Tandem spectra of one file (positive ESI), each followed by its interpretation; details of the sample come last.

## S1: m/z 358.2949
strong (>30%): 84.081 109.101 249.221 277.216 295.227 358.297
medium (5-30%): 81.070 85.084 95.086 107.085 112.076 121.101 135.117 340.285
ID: Ion formula C20H40NO4+; adduct and structure open. Retention time: 4.4 min.
Peak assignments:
- m/z 358.297 C20H40NO4+ precursor
- m/z 340.285 C20H38NO3+ loss of H2O
- m/z 295.227 C18H31O3+ loss of C2H9NO
- m/z 277.216 C18H29O2+ loss of C2H11NO2
- m/z 249.221 C17H29O+
- m/z 135.117 C10H15+
- m/z 121.101 C9H13+
- m/z 112.076 C6H10NO+
- m/z 109.101 C8H13+
- m/z 107.085 C8H11+
- m/z 95.086 C7H11+
- m/z 84.081 C5H10N+
- m/z 81.070 C6H9+

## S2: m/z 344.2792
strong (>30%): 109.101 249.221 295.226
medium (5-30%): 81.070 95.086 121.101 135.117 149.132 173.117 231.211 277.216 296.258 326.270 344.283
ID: Ion formula C19H38NO4+; adduct and structure open. Retention time: 4.4 min.
Peak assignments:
- m/z 344.283 C19H38NO4+ precursor
- m/z 326.270 C19H36NO3+ loss of H2O
- m/z 296.258 C18H34NO2+ loss of CH4O2
- m/z 295.226 C18H31O3+ loss of CH7NO
- m/z 277.216 C18H29O2+ loss of CH9NO2
- m/z 249.221 C17H29O+ loss of C2H9NO3
- m/z 231.211 C17H27+
- m/z 173.117 C9H17O3+
- m/z 149.132 C11H17+
- m/z 135.117 C10H15+
- m/z 121.101 C9H13+
- m/z 109.101 C8H13+
- m/z 95.086 C7H11+
- m/z 81.070 C6H9+

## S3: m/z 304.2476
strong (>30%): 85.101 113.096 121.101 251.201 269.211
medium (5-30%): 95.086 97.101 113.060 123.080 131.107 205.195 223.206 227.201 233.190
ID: C16H34NO4+; most likely C16H30O4 as [M+NH4]+. No structure assigned. Retention time: 4.4 min.
Peak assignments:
- m/z 269.211 C16H29O3+ loss of H2O + NH3
- m/z 251.201 C16H27O2+ loss of 2 H2O + NH3
- m/z 233.190 C16H25O+ loss of H9NO3
- m/z 227.201 C14H27O2+ loss of C2H7NO2
- m/z 223.206 C15H27O+ loss of CH7NO3
- m/z 205.195 C15H25+ loss of CH9NO4
- m/z 131.107 C7H15O2+
- m/z 123.080 C8H11O+
- m/z 121.101 C9H13+
- m/z 113.096 C7H13O+
- m/z 113.060 C6H9O2+
- m/z 97.101 C7H13+
- m/z 95.086 C7H11+
- m/z 85.101 C6H13+

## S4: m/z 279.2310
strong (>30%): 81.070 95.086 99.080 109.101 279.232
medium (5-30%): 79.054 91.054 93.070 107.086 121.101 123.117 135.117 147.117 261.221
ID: Ion formula C18H31O2+; adduct and structure open. Likely class: Fatty Acyls. Retention time: 4.5 min.
Peak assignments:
- m/z 279.232 C18H31O2+ precursor
- m/z 261.221 C18H29O+ loss of H2O
- m/z 147.117 C11H15+
- m/z 135.117 C10H15+
- m/z 123.117 C9H15+
- m/z 121.101 C9H13+
- m/z 109.101 C8H13+
- m/z 107.086 C8H11+
- m/z 99.080 C6H11O+
- m/z 95.086 C7H11+
- m/z 93.070 C7H9+
- m/z 91.054 C7H7+
- m/z 81.070 C6H9+
- m/z 79.054 C6H7+

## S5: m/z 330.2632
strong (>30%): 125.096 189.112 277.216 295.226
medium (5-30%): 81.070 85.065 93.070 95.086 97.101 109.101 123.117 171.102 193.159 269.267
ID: C18H36NO4+; most likely C18H32O4 as [M+NH4]+. No structure assigned. Retention time: 4.5 min.
Peak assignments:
- m/z 295.226 C18H31O3+ loss of H2O + NH3
- m/z 277.216 C18H29O2+ loss of 2 H2O + NH3
- m/z 189.112 C9H17O4+
- m/z 171.102 C9H15O3+
- m/z 125.096 C8H13O+
- m/z 123.117 C9H15+
- m/z 109.101 C8H13+
- m/z 97.101 C7H13+
- m/z 95.086 C7H11+
- m/z 93.070 C7H9+
- m/z 85.065 C5H9O+
- m/z 81.070 C6H9+

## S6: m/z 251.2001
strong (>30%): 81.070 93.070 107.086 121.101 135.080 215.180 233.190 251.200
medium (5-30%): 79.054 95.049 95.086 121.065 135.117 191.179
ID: Ion formula C16H27O2+; adduct and structure open. Retention time: 4.5 min.
Peak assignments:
- m/z 251.200 C16H27O2+ precursor
- m/z 233.190 C16H25O+ loss of H2O
- m/z 215.180 C16H23+ loss of 2 H2O
- m/z 191.179 C14H23+ loss of C2H4O2
- m/z 135.117 C10H15+
- m/z 135.080 C9H11O+
- m/z 121.101 C9H13+
- m/z 121.065 C8H9O+
- m/z 107.086 C8H11+
- m/z 95.086 C7H11+
- m/z 95.049 C6H7O+
- m/z 93.070 C7H9+
- m/z 81.070 C6H9+
- m/z 79.054 C6H7+

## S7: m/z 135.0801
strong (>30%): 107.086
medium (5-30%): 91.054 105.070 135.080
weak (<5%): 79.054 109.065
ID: Ion formula C9H11O+; adduct and structure open. Retention time: 4.6 min.
Peak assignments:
- m/z 135.080 C9H11O+ precursor
- m/z 109.065 C7H9O+ loss of C2H2
- m/z 107.086 C8H11+ loss of CO
- m/z 105.070 C8H9+ loss of CH2O
- m/z 91.054 C7H7+ loss of C2H4O

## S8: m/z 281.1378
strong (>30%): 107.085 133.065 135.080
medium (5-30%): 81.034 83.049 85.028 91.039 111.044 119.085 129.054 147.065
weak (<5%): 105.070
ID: Ion formula C15H21O5+; adduct and structure open. Retention time: 4.6 min.
Peak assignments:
- m/z 147.065 C6H11O4+
- m/z 135.080 C9H11O+
- m/z 133.065 C9H9O+
- m/z 129.054 C6H9O3+
- m/z 119.085 C9H11+
- m/z 111.044 C6H7O2+
- m/z 107.085 C8H11+
- m/z 91.039 C3H7O3+
- m/z 85.028 C4H5O2+
- m/z 83.049 C5H7O+
- m/z 81.034 C5H5O+

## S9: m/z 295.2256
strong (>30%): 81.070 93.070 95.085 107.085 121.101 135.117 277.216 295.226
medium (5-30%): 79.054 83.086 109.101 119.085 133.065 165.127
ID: Ion formula C18H31O3+; adduct and structure open. Retention time: 4.6 min.
Peak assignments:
- m/z 295.226 C18H31O3+ precursor
- m/z 277.216 C18H29O2+ loss of H2O
- m/z 165.127 C11H17O+
- m/z 135.117 C10H15+
- m/z 133.065 C9H9O+
- m/z 121.101 C9H13+
- m/z 119.085 C9H11+
- m/z 109.101 C8H13+
- m/z 107.085 C8H11+
- m/z 95.085 C7H11+
- m/z 93.070 C7H9+
- m/z 83.086 C6H11+
- m/z 81.070 C6H9+
- m/z 79.054 C6H7+

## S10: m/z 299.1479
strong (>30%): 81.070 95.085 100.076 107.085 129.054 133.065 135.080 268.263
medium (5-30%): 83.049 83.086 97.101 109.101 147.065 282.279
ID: Ion formula C15H23O6+; adduct and structure open. This ion alone may not settle the call. Retention time: 4.6 min.
Peak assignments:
- m/z 147.065 C6H11O4+
- m/z 135.080 C9H11O+
- m/z 133.065 C9H9O+
- m/z 129.054 C6H9O3+
- m/z 109.101 C8H13+
- m/z 107.085 C8H11+
- m/z 97.101 C7H13+
- m/z 95.085 C7H11+
- m/z 83.086 C6H11+
- m/z 83.049 C5H7O+
- m/z 81.070 C6H9+

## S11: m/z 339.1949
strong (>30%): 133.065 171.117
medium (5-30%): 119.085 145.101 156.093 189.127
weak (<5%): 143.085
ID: Ion formula C22H27O3+; adduct and structure open. Likely class: Benzene and substituted derivatives. Retention time: 4.6 min.
Peak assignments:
- m/z 189.127 C13H17O+
- m/z 171.117 C13H15+
- m/z 156.093 C12H12+•
- m/z 145.101 C11H13+
- m/z 133.065 C9H9O+
- m/z 119.085 C9H11+

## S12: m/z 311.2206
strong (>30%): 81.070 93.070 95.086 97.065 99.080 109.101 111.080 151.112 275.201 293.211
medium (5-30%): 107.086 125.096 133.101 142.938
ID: Ion formula C18H31O4+; adduct and structure open. Retention time: 4.7 min.
Peak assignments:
- m/z 293.211 C18H29O3+ loss of H2O
- m/z 275.201 C18H27O2+ loss of 2 H2O
- m/z 151.112 C10H15O+
- m/z 133.101 C10H13+
- m/z 125.096 C8H13O+
- m/z 111.080 C7H11O+
- m/z 109.101 C8H13+
- m/z 107.086 C8H11+
- m/z 99.080 C6H11O+
- m/z 97.065 C6H9O+
- m/z 95.086 C7H11+
- m/z 93.070 C7H9+
- m/z 81.070 C6H9+

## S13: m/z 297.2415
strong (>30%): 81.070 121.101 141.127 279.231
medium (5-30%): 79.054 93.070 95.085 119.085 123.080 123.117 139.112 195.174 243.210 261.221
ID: Ion formula C18H33O3+; adduct and structure open. Retention time: 4.7 min.
Peak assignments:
- m/z 279.231 C18H31O2+ loss of H2O
- m/z 261.221 C18H29O+ loss of 2 H2O
- m/z 243.210 C18H27+ loss of 3 H2O
- m/z 195.174 C13H23O+
- m/z 141.127 C9H17O+
- m/z 139.112 C9H15O+
- m/z 123.117 C9H15+
- m/z 123.080 C8H11O+
- m/z 121.101 C9H13+
- m/z 119.085 C9H11+
- m/z 95.085 C7H11+
- m/z 93.070 C7H9+
- m/z 81.070 C6H9+
- m/z 79.054 C6H7+

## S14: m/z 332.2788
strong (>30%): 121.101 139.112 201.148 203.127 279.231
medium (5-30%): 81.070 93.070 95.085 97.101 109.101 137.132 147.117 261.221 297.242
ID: C18H38NO4+; most likely C18H34O4 as [M+NH4]+. No structure assigned. Retention time: 4.7 min.
Ranked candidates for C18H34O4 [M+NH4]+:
- 0.05 CCCCCCC(O)CC(=O)CCCCCCCCC(=O)O (in silico)
- 0.03 8-hydroxy-8-(3-octyloxiran-2-yl)octanoic acid, CCCCCCCCC1OC1C(O)CCCCCCC(=O)O
- 0.92 not listed
Peak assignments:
- m/z 297.242 C18H33O3+ loss of H2O + NH3
- m/z 279.231 C18H31O2+ loss of 2 H2O + NH3
- m/z 261.221 C18H29O+ loss of H9NO3
- m/z 203.127 C10H19O4+
- m/z 201.148 C11H21O3+
- m/z 147.117 C11H15+
- m/z 139.112 C9H15O+
- m/z 137.132 C10H17+
- m/z 121.101 C9H13+
- m/z 109.101 C8H13+
- m/z 97.101 C7H13+
- m/z 95.085 C7H11+
- m/z 93.070 C7H9+
- m/z 81.070 C6H9+

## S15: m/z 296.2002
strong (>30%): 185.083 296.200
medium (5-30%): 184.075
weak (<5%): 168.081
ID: Level 4: C20H26NO+. Retention time: 4.8 min.
Peak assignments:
- m/z 296.200 C20H26NO+ precursor
- m/z 185.083 C12H11NO+•
- m/z 184.075 C12H10NO+

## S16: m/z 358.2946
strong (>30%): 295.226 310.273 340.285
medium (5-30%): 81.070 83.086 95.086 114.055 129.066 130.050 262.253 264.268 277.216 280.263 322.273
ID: Ion formula C20H40NO4+; adduct and structure open. Retention time: 4.8 min.
Peak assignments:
- m/z 340.285 C20H38NO3+ loss of H2O
- m/z 322.273 C20H36NO2+ loss of 2 H2O
- m/z 310.273 C19H36NO2+ loss of CH4O2
- m/z 295.226 C18H31O3+ loss of C2H9NO
- m/z 280.263 C18H34NO+ loss of C2H6O3
- m/z 277.216 C18H29O2+ loss of C2H11NO2
- m/z 264.268 C18H34N+ loss of C2H6O4
- m/z 262.253 C18H32N+ loss of C2H8O4
- m/z 130.050 C5H8NO3+
- m/z 114.055 C5H8NO2+
- m/z 95.086 C7H11+
- m/z 83.086 C6H11+
- m/z 81.070 C6H9+

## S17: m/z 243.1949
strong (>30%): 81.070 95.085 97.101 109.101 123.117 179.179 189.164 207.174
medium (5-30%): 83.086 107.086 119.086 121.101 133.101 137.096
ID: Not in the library, but it fragments like 12-Hydroxy lauric acid (O=C(O)CCCCCCCCCCCO) offset by +26.0157 = +C2H2. Formula C14H26O3, [M+H]+. Likely change: C2H2 more (two carbons and a double bond). The link is tentative. Retention time: 4.8 min.
Peak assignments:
- m/z 207.174 C14H23O+ loss of 2 H2O
- m/z 189.164 C14H21+ loss of 3 H2O
- m/z 133.101 C10H13+
- m/z 123.117 C9H15+
- m/z 121.101 C9H13+
- m/z 119.086 C9H11+
- m/z 109.101 C8H13+
- m/z 107.086 C8H11+
- m/z 97.101 C7H13+
- m/z 95.085 C7H11+
- m/z 83.086 C6H11+
- m/z 81.070 C6H9+

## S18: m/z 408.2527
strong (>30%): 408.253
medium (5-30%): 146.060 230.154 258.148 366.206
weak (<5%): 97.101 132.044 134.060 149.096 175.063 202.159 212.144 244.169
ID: Ion formula C26H34NO3+; adduct and structure open. Retention time: 4.9 min.
Peak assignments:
- m/z 408.253 C26H34NO3+ precursor
- m/z 366.206 C23H28NO3+ loss of C3H6
- m/z 258.148 C16H20NO2+
- m/z 230.154 C15H20NO+
- m/z 212.144 C15H18N+
- m/z 202.159 C14H20N+
- m/z 146.060 C9H8NO+
- m/z 134.060 C8H8NO+
- m/z 132.044 C8H6NO+
- m/z 97.101 C7H13+

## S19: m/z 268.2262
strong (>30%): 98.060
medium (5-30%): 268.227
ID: Ion formula C16H30NO2+; adduct and structure open. Likely class: Pyrrolidines. Retention time: 4.9 min.
Peak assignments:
- m/z 268.227 C16H30NO2+ precursor
- m/z 98.060 C5H8NO+

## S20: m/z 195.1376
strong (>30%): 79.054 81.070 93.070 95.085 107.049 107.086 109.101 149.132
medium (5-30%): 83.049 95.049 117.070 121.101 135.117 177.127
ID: Ion formula C12H19O2+; adduct and structure open. Retention time: 4.9 min.
Peak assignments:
- m/z 177.127 C12H17O+ loss of H2O
- m/z 149.132 C11H17+ loss of CH2O2
- m/z 135.117 C10H15+ loss of C2H4O2
- m/z 121.101 C9H13+ loss of C3H6O2
- m/z 117.070 C9H9+ loss of C3H10O2
- m/z 109.101 C8H13+ loss of C4H6O2
- m/z 107.086 C8H11+ loss of C4H8O2
- m/z 107.049 C7H7O+ loss of C5H12O
- m/z 95.085 C7H11+
- m/z 95.049 C6H7O+
- m/z 93.070 C7H9+
- m/z 83.049 C5H7O+
- m/z 81.070 C6H9+
- m/z 79.054 C6H7+

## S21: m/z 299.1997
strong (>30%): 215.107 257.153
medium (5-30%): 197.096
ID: Tentative composition C20H27O2+. Retention time: 4.9 min.
Peak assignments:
- m/z 257.153 C17H21O2+ loss of C3H6
- m/z 215.107 C14H15O2+ loss of C6H12
- m/z 197.096 C14H13O+

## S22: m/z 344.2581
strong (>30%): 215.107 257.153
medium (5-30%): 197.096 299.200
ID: Tentative composition C22H34NO2+. Retention time: 4.9 min.
Peak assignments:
- m/z 299.200 C20H27O2+ loss of C2H7N
- m/z 257.153 C17H21O2+ loss of C5H13N
- m/z 215.107 C14H15O2+

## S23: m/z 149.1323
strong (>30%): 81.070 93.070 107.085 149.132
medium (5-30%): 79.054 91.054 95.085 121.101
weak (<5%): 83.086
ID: Ion formula C11H17+; adduct and structure open. Possibly an in-source product of S20. Retention time: 4.9 min.
Peak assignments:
- m/z 149.132 C11H17+ precursor
- m/z 121.101 C9H13+ loss of C2H4
- m/z 107.085 C8H11+ loss of C3H6
- m/z 95.085 C7H11+ loss of C4H6
- m/z 93.070 C7H9+ loss of C4H8
- m/z 91.054 C7H7+ loss of C4H10
- m/z 83.086 C6H11+ loss of C5H6
- m/z 81.070 C6H9+ loss of C5H8
- m/z 79.054 C6H7+ loss of C5H10

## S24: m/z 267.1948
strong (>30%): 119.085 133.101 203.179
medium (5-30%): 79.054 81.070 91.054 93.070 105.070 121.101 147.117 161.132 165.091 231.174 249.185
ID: Ion formula C16H27O3+; adduct and structure open. Retention time: 4.9 min.
Peak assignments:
- m/z 249.185 C16H25O2+ loss of H2O
- m/z 231.174 C16H23O+ loss of 2 H2O
- m/z 203.179 C15H23+ loss of CH2O2 + H2O
- m/z 165.091 C10H13O2+
- m/z 161.132 C12H17+
- m/z 147.117 C11H15+
- m/z 133.101 C10H13+
- m/z 121.101 C9H13+
- m/z 119.085 C9H11+
- m/z 105.070 C8H9+
- m/z 93.070 C7H9+
- m/z 91.054 C7H7+
- m/z 81.070 C6H9+
- m/z 79.054 C6H7+

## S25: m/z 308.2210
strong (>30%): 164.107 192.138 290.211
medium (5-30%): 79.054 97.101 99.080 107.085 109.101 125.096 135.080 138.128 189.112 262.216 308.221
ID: C18H30NO3+; most likely C18H29NO3 as [M+H]+. No structure assigned. Retention time: 4.9 min.
Ranked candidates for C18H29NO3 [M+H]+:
- 0.19 CCCCCc1ccc(C(=O)CCCCCCCC(=O)O)[nH]1 (in silico)
- 0.81 not listed
Peak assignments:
- m/z 308.221 C18H30NO3+ precursor
- m/z 290.211 C18H28NO2+ loss of H2O
- m/z 262.216 C17H28NO+ loss of CH2O2
- m/z 192.138 C12H18NO+
- m/z 164.107 C10H14NO+
- m/z 138.128 C9H16N+
- m/z 135.080 C9H11O+
- m/z 125.096 C8H13O+
- m/z 109.101 C8H13+
- m/z 107.085 C8H11+
- m/z 99.080 C6H11O+
- m/z 97.101 C7H13+
- m/z 79.054 C6H7+

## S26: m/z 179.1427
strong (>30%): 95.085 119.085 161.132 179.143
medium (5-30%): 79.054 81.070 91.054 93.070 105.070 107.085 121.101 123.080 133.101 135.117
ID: Ion formula C12H19O+; adduct and structure open. Retention time: 4.9 min.
Peak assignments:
- m/z 179.143 C12H19O+ precursor
- m/z 161.132 C12H17+ loss of H2O
- m/z 135.117 C10H15+ loss of C2H4O
- m/z 133.101 C10H13+ loss of C2H6O
- m/z 123.080 C8H11O+ loss of C4H8
- m/z 121.101 C9H13+ loss of C3H6O
- m/z 119.085 C9H11+ loss of C3H8O
- m/z 107.085 C8H11+ loss of C4H8O
- m/z 105.070 C8H9+ loss of C4H10O
- m/z 95.085 C7H11+ loss of C5H8O
- m/z 93.070 C7H9+ loss of C5H10O
- m/z 91.054 C7H7+ loss of C5H12O
- m/z 81.070 C6H9+ loss of C6H10O
- m/z 79.054 C6H7+

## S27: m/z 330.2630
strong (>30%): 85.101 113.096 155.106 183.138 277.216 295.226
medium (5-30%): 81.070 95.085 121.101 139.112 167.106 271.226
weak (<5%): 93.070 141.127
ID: Ion formula C18H36NO4+; adduct and structure open. Likely class: Fatty Acyls. Retention time: 4.9 min.
Peak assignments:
- m/z 295.226 C18H31O3+ loss of H2O + NH3
- m/z 277.216 C18H29O2+ loss of 2 H2O + NH3
- m/z 271.226 C16H31O3+ loss of C2H5NO
- m/z 183.138 C11H19O2+
- m/z 167.106 C10H15O2+
- m/z 155.106 C9H15O2+
- m/z 141.127 C9H17O+
- m/z 139.112 C9H15O+
- m/z 121.101 C9H13+
- m/z 113.096 C7H13O+
- m/z 95.085 C7H11+
- m/z 93.070 C7H9+
- m/z 85.101 C6H13+
- m/z 81.070 C6H9+

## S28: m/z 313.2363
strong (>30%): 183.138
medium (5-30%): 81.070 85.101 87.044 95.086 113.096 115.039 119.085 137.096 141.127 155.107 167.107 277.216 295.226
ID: C18H33O4+; most likely C18H32O4 as [M+H]+. No structure assigned. Retention time: 5.0 min.
Ranked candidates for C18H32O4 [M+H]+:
- 0.41 10,12-dioxooctadecanoic acid, CCCCCCC(=O)CC(=O)CCCCCCCCC(=O)O
- 0.59 not listed
Peak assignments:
- m/z 295.226 C18H31O3+ loss of H2O
- m/z 277.216 C18H29O2+ loss of 2 H2O
- m/z 183.138 C11H19O2+
- m/z 167.107 C10H15O2+
- m/z 155.107 C9H15O2+
- m/z 141.127 C9H17O+
- m/z 137.096 C9H13O+
- m/z 119.085 C9H11+
- m/z 115.039 C5H7O3+
- m/z 113.096 C7H13O+
- m/z 95.086 C7H11+
- m/z 87.044 C4H7O2+
- m/z 85.101 C6H13+
- m/z 81.070 C6H9+

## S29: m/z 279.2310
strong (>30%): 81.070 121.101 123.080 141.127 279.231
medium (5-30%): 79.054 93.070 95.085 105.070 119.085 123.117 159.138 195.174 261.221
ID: Ion formula C18H31O2+; adduct and structure open. Retention time: 5.0 min.
Peak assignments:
- m/z 279.231 C18H31O2+ precursor
- m/z 261.221 C18H29O+ loss of H2O
- m/z 195.174 C13H23O+ loss of C5H8O
- m/z 159.138 C9H19O2+
- m/z 141.127 C9H17O+
- m/z 123.117 C9H15+
- m/z 123.080 C8H11O+
- m/z 121.101 C9H13+
- m/z 119.085 C9H11+
- m/z 105.070 C8H9+
- m/z 95.085 C7H11+
- m/z 93.070 C7H9+
- m/z 81.070 C6H9+
- m/z 79.054 C6H7+

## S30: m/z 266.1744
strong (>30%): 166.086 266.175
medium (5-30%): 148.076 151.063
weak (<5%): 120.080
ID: C15H24NO3+; most likely C15H23NO3 as [M+H]+. No structure assigned. Likely class: Benzene and substituted derivatives. Retention time: 5.0 min.
Ranked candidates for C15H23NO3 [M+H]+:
- 0.46 2-butoxyethyl 4-(dimethylamino)benzoate, CCCCOCCOC(=O)c1ccc(N(C)C)cc1
- 0.23 6-hydroxyhexyl 4-(dimethylamino)benzoate, CN(C)c1ccc(C(=O)OCCCCCCO)cc1
- 0.31 not listed
Peak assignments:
- m/z 266.175 C15H24NO3+ precursor
- m/z 166.086 C9H12NO2+
- m/z 151.063 C8H9NO2+•
- m/z 148.076 C9H10NO+
- m/z 120.080 C8H10N+

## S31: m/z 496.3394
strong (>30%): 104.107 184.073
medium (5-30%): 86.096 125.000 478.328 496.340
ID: lysophosphatidylcholine; LPC 16:0; C24H50NO7P; [M+H]+. The spectrum gives chain length, not branching or attachment site. Retention time: 5.0 min.
Peak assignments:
- m/z 496.340 C24H51NO7P+ precursor
- m/z 478.328 C24H49NO6P+ loss of H2O
- m/z 184.073 C5H15NO4P+
- m/z 125.000 C2H6O4P+
- m/z 104.107 C5H14NO+
- m/z 86.096 C5H12N+

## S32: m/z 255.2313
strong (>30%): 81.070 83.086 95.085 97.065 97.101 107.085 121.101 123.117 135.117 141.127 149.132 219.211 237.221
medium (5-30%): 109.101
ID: Ion formula C16H31O2+; adduct and structure open. Retention time: 5.1 min.
Peak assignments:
- m/z 237.221 C16H29O+ loss of H2O
- m/z 219.211 C16H27+ loss of 2 H2O
- m/z 141.127 C9H17O+
- m/z 135.117 C10H15+
- m/z 123.117 C9H15+
- m/z 121.101 C9H13+
- m/z 109.101 C8H13+
- m/z 107.085 C8H11+
- m/z 97.101 C7H13+
- m/z 97.065 C6H9O+
- m/z 95.085 C7H11+
- m/z 83.086 C6H11+
- m/z 81.070 C6H9+

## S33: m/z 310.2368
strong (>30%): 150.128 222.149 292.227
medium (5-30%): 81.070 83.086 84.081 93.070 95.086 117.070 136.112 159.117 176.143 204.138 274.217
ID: C18H32NO3+; most likely C18H31NO3 as [M+H]+. No structure assigned. Retention time: 5.1 min.
Ranked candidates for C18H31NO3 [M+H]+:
- 0.31 8-(3-hydroxyimino-2-pentylcyclopenten-1-yl)octanoic acid, CCCCCC1=C(CCCCCCCC(=O)O)CCC1=NO
- 0.69 not listed
Peak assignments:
- m/z 292.227 C18H30NO2+ loss of H2O
- m/z 274.217 C18H28NO+ loss of 2 H2O
- m/z 222.149 C13H20NO2+ loss of C5H12O
- m/z 176.143 C12H18N+
- m/z 159.117 C12H15+
- m/z 150.128 C10H16N+
- m/z 136.112 C9H14N+
- m/z 117.070 C9H9+
- m/z 95.086 C7H11+
- m/z 93.070 C7H9+
- m/z 84.081 C5H10N+
- m/z 83.086 C6H11+
- m/z 81.070 C6H9+

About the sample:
Species: Homo sapiens
Mass spectrometer: Q Exactive
Study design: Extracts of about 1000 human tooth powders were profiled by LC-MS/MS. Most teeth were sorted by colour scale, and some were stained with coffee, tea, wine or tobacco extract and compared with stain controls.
Clinical group: no disease reported
Material: tooth powder
Method: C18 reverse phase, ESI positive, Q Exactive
Extract: methanol-water (1:1)
Data set: phase2 1000 teeth
Tags: Teeth, Stains
Repository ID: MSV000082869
